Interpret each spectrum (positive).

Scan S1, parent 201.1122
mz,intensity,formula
81.070,12,C6H9+
95.086,28,C7H11+
119.086,14,C9H11+
123.080,41,C8H11O+
137.096,67,C9H13O+
141.091,17,C8H13O2+
147.117,11,
151.076,34,C9H11O2+
155.107,22,C9H15O2+
165.091,100,C10H13O2+
169.086,19,C9H13O3+
183.011,12,
183.102,62,C10H15O3+
201.112,21,C10H17O4+ precursor
What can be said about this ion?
The ion is C10H17O4+. Observed at 881 s.

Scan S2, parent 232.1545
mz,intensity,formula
95.086,2,
109.101,3,
119.086,4,
123.081,6,C8H11O+
137.096,21,C9H13O+
155.107,6,C9H15O2+
165.091,100,C10H13O2+
169.122,23,C10H17O2+
172.097,4,C8H14NO3+
183.102,17,C10H15O3+
197.117,72,C11H17O3+
201.112,8,C10H17O4+
215.128,33,C11H19O4+
216.122,3,
Annotation?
The ion is C11H22NO4+. Observed at 882 s.

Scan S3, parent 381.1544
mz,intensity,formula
215.107,46,C14H15O2+
257.118,51,C16H17O3+
275.128,46,C16H19O4+
289.144,39,C17H21O4+
303.123,100,C17H19O5+
317.138,56,C18H21O5+
321.132,42,
331.118,51,C18H19O6+
335.149,47,C18H23O6+
345.133,40,C19H21O6+
349.127,46,
363.143,84,C19H23O7+
363.181,55,
381.152,79,C19H25O8+ precursor
What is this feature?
C19H25O8+; most likely C19H24O8 as [M+H]+. No structure assigned. Observed at 882 s.

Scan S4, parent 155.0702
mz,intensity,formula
67.054,40,C5H7+
71.049,20,C4H7O+
81.070,54,C6H9+
85.065,26,C5H9O+
93.070,17,C7H9+
95.049,28,C6H7O+
95.086,100,
99.044,21,C5H7O2+
109.065,43,C7H9O+
109.101,98,
119.086,15,
127.075,19,C7H11O2+
137.096,56,
155.070,27,C8H11O3+ precursor
Best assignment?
The ion is C8H11O3+. Observed at 884 s.

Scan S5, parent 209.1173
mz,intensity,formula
107.086,19,C8H11+
117.070,62,C9H9+
121.101,24,C9H13+
131.086,18,C10H11+
135.081,27,C9H11O+
149.060,24,C9H9O2+
149.096,62,C10H13O+
153.091,37,C9H13O2+
163.112,30,C11H15O+
167.107,37,C10H15O2+
191.070,30,
191.107,35,C12H15O2+
191.143,28,
209.117,100,C12H17O3+ precursor
Annotation?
The ion is C12H17O3+. Observed at 885 s.

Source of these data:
Source given for the study: environmental samples
Study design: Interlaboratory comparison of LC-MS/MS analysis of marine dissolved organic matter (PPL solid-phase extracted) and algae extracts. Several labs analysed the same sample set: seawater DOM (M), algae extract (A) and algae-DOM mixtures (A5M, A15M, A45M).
Material: algae extract 5% in marine DOM
Method: laboratory 24
Extract: PPL solid-phase extraction
Dataset: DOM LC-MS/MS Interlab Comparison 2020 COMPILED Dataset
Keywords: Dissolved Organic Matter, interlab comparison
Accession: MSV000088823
